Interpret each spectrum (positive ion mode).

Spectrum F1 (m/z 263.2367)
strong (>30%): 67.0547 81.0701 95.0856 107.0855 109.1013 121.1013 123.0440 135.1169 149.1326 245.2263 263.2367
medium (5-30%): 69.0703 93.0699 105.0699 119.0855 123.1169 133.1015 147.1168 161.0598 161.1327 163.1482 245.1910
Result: Ion formula C18H31O+; adduct and structure open. (p = 0.99). tR 4.5 min.
Peaks:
  m/z 263.2367 C18H31O+ precursor
  m/z 245.2263 C18H29+
  m/z 163.1482 C12H19+
  m/z 161.1327 C12H17+
  m/z 149.1326 C11H17+
  m/z 135.1169 C10H15+
  m/z 123.1169 C9H15+
  m/z 119.0855 C9H11+
  m/z 109.1013 C8H13+
  m/z 107.0855 C8H11+
  m/z 105.0699 C8H9+
  m/z 95.0856 C7H11+
  m/z 93.0699 C7H9+
  m/z 81.0701 C6H9+
  m/z 69.0703 C5H9+
  m/z 67.0547 C5H7+

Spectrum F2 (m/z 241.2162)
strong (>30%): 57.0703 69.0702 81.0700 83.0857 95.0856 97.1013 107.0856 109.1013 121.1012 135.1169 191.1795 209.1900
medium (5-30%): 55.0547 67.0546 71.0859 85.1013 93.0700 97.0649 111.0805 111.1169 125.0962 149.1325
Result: Likely formula C15H28O2 ([M+H]+, ion C15H29O2+). Likely class: Fatty Acyls. (p = 0.77). tR 4.5 min.
Peaks:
  m/z 209.1900 C14H25O+
  m/z 191.1795 C14H23+
  m/z 125.0962 C8H13O+
  m/z 111.1169 C8H15+
  m/z 111.0805 C7H11O+
  m/z 109.1013 C8H13+
  m/z 107.0856 C8H11+
  m/z 97.1013 C7H13+
  m/z 97.0649 C6H9O+
  m/z 95.0856 C7H11+
  m/z 93.0700 C7H9+
  m/z 85.1013 C6H13+
  m/z 83.0857 C6H11+
  m/z 81.0700 C6H9+
  m/z 71.0859 C5H11+
  m/z 69.0702 C5H9+
  m/z 67.0546 C5H7+
  m/z 57.0703 C4H9+
  m/z 55.0547 C4H7+

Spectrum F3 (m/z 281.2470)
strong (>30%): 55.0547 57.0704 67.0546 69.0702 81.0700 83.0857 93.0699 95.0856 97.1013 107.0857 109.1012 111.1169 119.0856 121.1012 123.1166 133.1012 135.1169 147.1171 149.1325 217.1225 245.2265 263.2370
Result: Ion formula C18H33O2+; adduct and structure open. Likely class: Fatty Acyls. (p = 1.00). tR 4.5 min.
Peaks:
  m/z 263.2370 C18H31O+
  m/z 245.2265 C18H29+
  m/z 149.1325 C11H17+
  m/z 135.1169 C10H15+
  m/z 123.1166 C9H15+
  m/z 119.0856 C9H11+
  m/z 111.1169 C8H15+
  m/z 109.1012 C8H13+
  m/z 107.0857 C8H11+
  m/z 97.1013 C7H13+
  m/z 95.0856 C7H11+
  m/z 93.0699 C7H9+
  m/z 83.0857 C6H11+
  m/z 81.0700 C6H9+
  m/z 69.0702 C5H9+
  m/z 67.0546 C5H7+
  m/z 57.0704 C4H9+
  m/z 55.0547 C4H7+

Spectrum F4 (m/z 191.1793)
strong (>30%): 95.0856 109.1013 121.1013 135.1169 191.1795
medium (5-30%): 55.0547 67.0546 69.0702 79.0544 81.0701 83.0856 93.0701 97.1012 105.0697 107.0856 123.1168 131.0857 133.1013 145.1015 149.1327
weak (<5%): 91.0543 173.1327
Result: Ion formula C14H23+; adduct and structure open. (p = 1.00). tR 4.5 min.
Peaks:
  m/z 191.1795 C14H23+ precursor
  m/z 149.1327 C11H17+
  m/z 135.1169 C10H15+
  m/z 123.1168 C9H15+
  m/z 109.1013 C8H13+
  m/z 107.0856 C8H11+
  m/z 105.0697 C8H9+
  m/z 97.1012 C7H13+
  m/z 95.0856 C7H11+
  m/z 93.0701 C7H9+
  m/z 91.0543 C7H7+
  m/z 83.0856 C6H11+
  m/z 81.0701 C6H9+
  m/z 79.0544 C6H7+
  m/z 69.0702 C5H9+
  m/z 67.0546 C5H7+
  m/z 55.0547 C4H7+

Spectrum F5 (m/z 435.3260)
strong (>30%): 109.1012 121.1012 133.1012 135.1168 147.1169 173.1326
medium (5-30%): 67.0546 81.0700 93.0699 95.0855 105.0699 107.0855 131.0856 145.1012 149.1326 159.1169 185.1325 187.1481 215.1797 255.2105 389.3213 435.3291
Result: Ion formula C30H43O2+; adduct and structure open. (p = 1.00). tR 4.5 min.
Peaks:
  m/z 435.3291 C30H43O2+ precursor
  m/z 389.3213 C29H41+
  m/z 255.2105 C19H27+
  m/z 215.1797 C16H23+
  m/z 187.1481 C14H19+
  m/z 185.1325 C14H17+
  m/z 173.1326 C13H17+
  m/z 149.1326 C11H17+
  m/z 135.1168 C10H15+
  m/z 109.1012 C8H13+
  m/z 107.0855 C8H11+
  m/z 105.0699 C8H9+
  m/z 95.0855 C7H11+
  m/z 93.0699 C7H9+
  m/z 81.0700 C6H9+
  m/z 67.0546 C5H7+

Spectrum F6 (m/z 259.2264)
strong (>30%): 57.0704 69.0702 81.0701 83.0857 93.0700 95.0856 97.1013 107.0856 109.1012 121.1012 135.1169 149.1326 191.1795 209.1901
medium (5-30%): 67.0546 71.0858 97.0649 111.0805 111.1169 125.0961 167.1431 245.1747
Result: Level 3: related to the [M+H]+ ion of Methyl 12-hydroxyoctadecanoate, CCCCCCC(O)CCCCCCCCCCC(=O)OC, with -C4H8 (-56.0626 Da). That gives C15H30O3 ([M+H]+). Reads as C4H8 fewer (shorter chain). The link is tentative. tR 4.5 min.
Peaks:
  m/z 209.1901 C14H25O+
  m/z 191.1795 C14H23+
  m/z 135.1169 C10H15+
  m/z 125.0961 C8H13O+
  m/z 111.1169 C8H15+
  m/z 111.0805 C7H11O+
  m/z 109.1012 C8H13+
  m/z 107.0856 C8H11+
  m/z 97.1013 C7H13+
  m/z 97.0649 C6H9O+
  m/z 95.0856 C7H11+
  m/z 93.0700 C7H9+
  m/z 83.0857 C6H11+
  m/z 81.0701 C6H9+
  m/z 71.0858 C5H11+
  m/z 69.0702 C5H9+
  m/z 67.0546 C5H7+
  m/z 57.0704 C4H9+

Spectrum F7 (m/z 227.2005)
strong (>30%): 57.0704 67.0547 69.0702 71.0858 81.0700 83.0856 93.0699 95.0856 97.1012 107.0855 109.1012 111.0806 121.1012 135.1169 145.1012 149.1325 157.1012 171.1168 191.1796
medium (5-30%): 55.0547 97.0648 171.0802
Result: Ion formula C14H27O2+; adduct and structure open. (p = 1.00). tR 4.5 min.
Peaks:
  m/z 191.1796 C14H23+
  m/z 149.1325 C11H17+
  m/z 111.0806 C7H11O+
  m/z 109.1012 C8H13+
  m/z 107.0855 C8H11+
  m/z 97.1012 C7H13+
  m/z 97.0648 C6H9O+
  m/z 95.0856 C7H11+
  m/z 93.0699 C7H9+
  m/z 83.0856 C6H11+
  m/z 81.0700 C6H9+
  m/z 71.0858 C5H11+
  m/z 69.0702 C5H9+
  m/z 67.0547 C5H7+
  m/z 57.0704 C4H9+
  m/z 55.0547 C4H7+

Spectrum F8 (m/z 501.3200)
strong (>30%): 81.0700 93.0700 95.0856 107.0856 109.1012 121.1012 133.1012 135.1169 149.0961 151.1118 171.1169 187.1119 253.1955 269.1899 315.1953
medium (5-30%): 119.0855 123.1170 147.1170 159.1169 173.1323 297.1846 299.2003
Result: Ion formula C30H45O6+; adduct and structure open. Likely class: Prenol lipids. (p = 0.92). tR 4.5 min.
Peaks:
  m/z 315.1953 C20H27O3+
  m/z 299.2003 C20H27O2+
  m/z 297.1846 C20H25O2+
  m/z 269.1899 C19H25O+
  m/z 253.1955 C19H25+
  m/z 187.1119 C13H15O+
  m/z 173.1323 C13H17+
  m/z 171.1169 C13H15+
  m/z 151.1118 C10H15O+
  m/z 149.0961 C10H13O+
  m/z 135.1169 C10H15+
  m/z 123.1170 C9H15+
  m/z 119.0855 C9H11+
  m/z 109.1012 C8H13+
  m/z 107.0856 C8H11+
  m/z 95.0856 C7H11+
  m/z 93.0700 C7H9+
  m/z 81.0700 C6H9+

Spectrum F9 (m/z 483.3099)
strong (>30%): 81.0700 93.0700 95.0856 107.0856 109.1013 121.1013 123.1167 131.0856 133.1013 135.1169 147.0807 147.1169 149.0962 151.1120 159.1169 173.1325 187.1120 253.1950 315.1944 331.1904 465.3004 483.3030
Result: Unassigned. tR 4.5 min.

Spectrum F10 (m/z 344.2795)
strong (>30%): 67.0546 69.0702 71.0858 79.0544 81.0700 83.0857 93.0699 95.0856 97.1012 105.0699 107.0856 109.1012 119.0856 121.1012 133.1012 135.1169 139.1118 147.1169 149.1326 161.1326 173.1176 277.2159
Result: Ion formula C19H38NO4+; adduct and structure open. Likely class: Fatty Acyls. (p = 1.00). tR 4.5 min.
Peaks:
  m/z 277.2159 C18H29O2+
  m/z 173.1176 C9H17O3+
  m/z 161.1326 C12H17+
  m/z 149.1326 C11H17+
  m/z 139.1118 C9H15O+
  m/z 135.1169 C10H15+
  m/z 119.0856 C9H11+
  m/z 109.1012 C8H13+
  m/z 107.0856 C8H11+
  m/z 105.0699 C8H9+
  m/z 97.1012 C7H13+
  m/z 95.0856 C7H11+
  m/z 93.0699 C7H9+
  m/z 83.0857 C6H11+
  m/z 81.0700 C6H9+
  m/z 79.0544 C6H7+
  m/z 71.0858 C5H11+
  m/z 69.0702 C5H9+
  m/z 67.0546 C5H7+

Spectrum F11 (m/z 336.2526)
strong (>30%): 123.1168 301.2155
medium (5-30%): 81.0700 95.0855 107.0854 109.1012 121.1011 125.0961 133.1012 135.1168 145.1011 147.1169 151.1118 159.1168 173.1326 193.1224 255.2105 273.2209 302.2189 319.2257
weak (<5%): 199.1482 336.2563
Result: Likely formula C20H30O3 ([M+NH4]+, ion C20H34NO3+). (p = 0.99). tR 4.5 min.
Peaks:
  m/z 336.2563 C20H34NO3+ precursor
  m/z 319.2257 C20H31O3+
  m/z 301.2155 C20H29O2+
  m/z 273.2209 C19H29O+
  m/z 255.2105 C19H27+
  m/z 193.1224 C12H17O2+
  m/z 173.1326 C13H17+
  m/z 151.1118 C10H15O+
  m/z 135.1168 C10H15+
  m/z 125.0961 C8H13O+
  m/z 123.1168 C9H15+
  m/z 109.1012 C8H13+
  m/z 107.0854 C8H11+
  m/z 95.0855 C7H11+
  m/z 81.0700 C6H9+

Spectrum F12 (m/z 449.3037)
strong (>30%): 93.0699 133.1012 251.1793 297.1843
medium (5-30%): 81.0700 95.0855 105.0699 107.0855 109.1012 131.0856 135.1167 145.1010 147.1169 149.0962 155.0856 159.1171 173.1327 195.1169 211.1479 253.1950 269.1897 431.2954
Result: Ion formula C30H41O3+; adduct and structure open. (p = 0.99). tR 4.6 min.
Peaks:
  m/z 431.2954 C30H39O2+
  m/z 297.1843 C20H25O2+
  m/z 269.1897 C19H25O+
  m/z 253.1950 C19H25+
  m/z 251.1793 C19H23+
  m/z 211.1479 C16H19+
  m/z 195.1169 C15H15+
  m/z 173.1327 C13H17+
  m/z 155.0856 C12H11+
  m/z 149.0962 C10H13O+
  m/z 135.1167 C10H15+
  m/z 109.1012 C8H13+
  m/z 107.0855 C8H11+
  m/z 105.0699 C8H9+
  m/z 95.0855 C7H11+
  m/z 93.0699 C7H9+
  m/z 81.0700 C6H9+

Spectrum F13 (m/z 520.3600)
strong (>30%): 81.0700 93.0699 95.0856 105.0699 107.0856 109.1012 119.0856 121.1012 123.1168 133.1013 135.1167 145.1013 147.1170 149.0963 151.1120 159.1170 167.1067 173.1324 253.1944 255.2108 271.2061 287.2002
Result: Likely formula C30H46O6 ([M+NH4]+, ion C30H50NO6+). (p = 0.97). tR 4.6 min.
Peaks:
  m/z 287.2002 C19H27O2+
  m/z 271.2061 C19H27O+
  m/z 255.2108 C19H27+
  m/z 253.1944 C19H25+
  m/z 173.1324 C13H17+
  m/z 167.1067 C10H15O2+
  m/z 151.1120 C10H15O+
  m/z 149.0963 C10H13O+
  m/z 135.1167 C10H15+
  m/z 123.1168 C9H15+
  m/z 119.0856 C9H11+
  m/z 109.1012 C8H13+
  m/z 107.0856 C8H11+
  m/z 105.0699 C8H9+
  m/z 95.0856 C7H11+
  m/z 93.0699 C7H9+
  m/z 81.0700 C6H9+

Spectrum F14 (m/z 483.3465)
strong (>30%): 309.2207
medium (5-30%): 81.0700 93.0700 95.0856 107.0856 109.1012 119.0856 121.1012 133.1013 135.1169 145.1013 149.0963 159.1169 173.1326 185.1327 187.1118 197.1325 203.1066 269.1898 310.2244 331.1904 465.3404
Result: Ion formula C31H47O4+; adduct and structure open. (p = 1.00). tR 4.6 min.
Peaks:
  m/z 331.1904 C20H27O4+
  m/z 309.2207 C22H29O+
  m/z 269.1898 C19H25O+
  m/z 203.1066 C13H15O2+
  m/z 197.1325 C15H17+
  m/z 187.1118 C13H15O+
  m/z 185.1327 C14H17+
  m/z 173.1326 C13H17+
  m/z 149.0963 C10H13O+
  m/z 135.1169 C10H15+
  m/z 119.0856 C9H11+
  m/z 109.1012 C8H13+
  m/z 107.0856 C8H11+
  m/z 95.0856 C7H11+
  m/z 93.0700 C7H9+
  m/z 81.0700 C6H9+

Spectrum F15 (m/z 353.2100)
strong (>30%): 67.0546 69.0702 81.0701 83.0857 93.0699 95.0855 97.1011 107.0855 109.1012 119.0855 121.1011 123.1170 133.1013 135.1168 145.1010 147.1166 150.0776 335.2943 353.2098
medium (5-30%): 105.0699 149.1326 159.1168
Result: Ion formula probably C21H30NaO3+. This ion alone may not settle the call. (p = 0.66). tR 4.6 min.
Peaks:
  m/z 353.2098 C21H30NaO3+ precursor
  m/z 149.1326 C11H17+
  m/z 135.1168 C10H15+
  m/z 123.1170 C9H15+
  m/z 119.0855 C9H11+
  m/z 109.1012 C8H13+
  m/z 107.0855 C8H11+
  m/z 105.0699 C8H9+
  m/z 97.1011 C7H13+
  m/z 95.0855 C7H11+
  m/z 93.0699 C7H9+
  m/z 83.0857 C6H11+
  m/z 81.0701 C6H9+
  m/z 69.0702 C5H9+
  m/z 67.0546 C5H7+

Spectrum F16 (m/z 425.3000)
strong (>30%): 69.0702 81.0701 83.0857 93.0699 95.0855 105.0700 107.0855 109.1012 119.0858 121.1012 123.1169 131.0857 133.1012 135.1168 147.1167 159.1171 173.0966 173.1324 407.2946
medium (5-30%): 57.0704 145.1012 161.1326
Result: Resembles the [M+Na]+ spectrum of 3Beta-Hydroxy-23,24-Bisnorchol-5-Enic Acid (CC(C(=O)O)C1CCC2C3CC=C4CC(O)CCC4(C)C3CCC12C, m/z 369.2400); the precursor differs by +C4H8. Likely C26H42O3, observed as [M+Na]+. Treat the relationship as a lead only. tR 4.7 min.
Peaks:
  m/z 173.1324 C13H17+
  m/z 161.1326 C12H17+
  m/z 135.1168 C10H15+
  m/z 123.1169 C9H15+
  m/z 119.0858 C9H11+
  m/z 109.1012 C8H13+
  m/z 107.0855 C8H11+
  m/z 105.0700 C8H9+
  m/z 95.0855 C7H11+
  m/z 93.0699 C7H9+
  m/z 83.0857 C6H11+
  m/z 81.0701 C6H9+
  m/z 69.0702 C5H9+
  m/z 57.0704 C4H9+

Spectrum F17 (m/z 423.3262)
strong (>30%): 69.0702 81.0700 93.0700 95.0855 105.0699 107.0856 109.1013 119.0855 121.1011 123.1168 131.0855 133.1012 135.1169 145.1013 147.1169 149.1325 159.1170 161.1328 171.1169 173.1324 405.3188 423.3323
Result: Not annotated. tR 4.7 min.

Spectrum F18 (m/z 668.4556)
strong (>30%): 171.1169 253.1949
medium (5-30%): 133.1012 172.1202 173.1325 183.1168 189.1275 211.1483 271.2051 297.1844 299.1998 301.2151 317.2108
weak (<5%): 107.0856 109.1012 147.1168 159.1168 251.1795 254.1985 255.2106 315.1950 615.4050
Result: Likely formula C40H58O7 ([M+NH4]+, ion C40H62NO7+). (p = 0.93). tR 4.7 min.
Peaks:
  m/z 317.2108 C20H29O3+
  m/z 315.1950 C20H27O3+
  m/z 301.2151 C20H29O2+
  m/z 299.1998 C20H27O2+
  m/z 297.1844 C20H25O2+
  m/z 271.2051 C19H27O+
  m/z 253.1949 C19H25+
  m/z 251.1795 C19H23+
  m/z 211.1483 C16H19+
  m/z 189.1275 C13H17O+
  m/z 183.1168 C14H15+
  m/z 173.1325 C13H17+
  m/z 171.1169 C13H15+
  m/z 109.1012 C8H13+

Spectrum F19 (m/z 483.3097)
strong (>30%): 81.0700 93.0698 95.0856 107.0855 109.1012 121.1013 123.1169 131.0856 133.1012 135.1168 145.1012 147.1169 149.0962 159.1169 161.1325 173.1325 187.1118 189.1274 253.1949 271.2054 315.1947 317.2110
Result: Ion formula probably C30H43O5+. This ion alone may not settle the call. (p = 0.84). tR 4.7 min.
Peaks:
  m/z 317.2110 C20H29O3+
  m/z 315.1947 C20H27O3+
  m/z 271.2054 C19H27O+
  m/z 253.1949 C19H25+
  m/z 189.1274 C13H17O+
  m/z 187.1118 C13H15O+
  m/z 173.1325 C13H17+
  m/z 161.1325 C12H17+
  m/z 149.0962 C10H13O+
  m/z 135.1168 C10H15+
  m/z 123.1169 C9H15+
  m/z 109.1012 C8H13+
  m/z 107.0855 C8H11+
  m/z 95.0856 C7H11+
  m/z 93.0698 C7H9+
  m/z 81.0700 C6H9+

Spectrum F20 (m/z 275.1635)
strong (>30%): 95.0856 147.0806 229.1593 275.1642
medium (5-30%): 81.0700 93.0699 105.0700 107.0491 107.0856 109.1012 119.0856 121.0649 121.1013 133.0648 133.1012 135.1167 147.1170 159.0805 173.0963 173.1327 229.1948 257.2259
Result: Ion formula C17H23O3+; adduct and structure open. (p = 1.00). tR 4.7 min.
Peaks:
  m/z 275.1642 C17H23O3+ precursor
  m/z 229.1593 C16H21O+
  m/z 173.1327 C13H17+
  m/z 173.0963 C12H13O+
  m/z 159.0805 C11H11O+
  m/z 147.0806 C10H11O+
  m/z 135.1167 C10H15+
  m/z 133.0648 C9H9O+
  m/z 121.0649 C8H9O+
  m/z 119.0856 C9H11+
  m/z 109.1012 C8H13+
  m/z 107.0856 C8H11+
  m/z 107.0491 C7H7O+
  m/z 105.0700 C8H9+
  m/z 95.0856 C7H11+
  m/z 93.0699 C7H9+
  m/z 81.0700 C6H9+

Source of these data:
Source given for the study: environmental samples
MS platform: Q Exactive
Preparation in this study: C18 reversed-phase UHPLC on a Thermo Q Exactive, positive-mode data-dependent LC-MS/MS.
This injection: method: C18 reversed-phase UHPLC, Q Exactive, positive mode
Project: EMP 500 Metabolomics
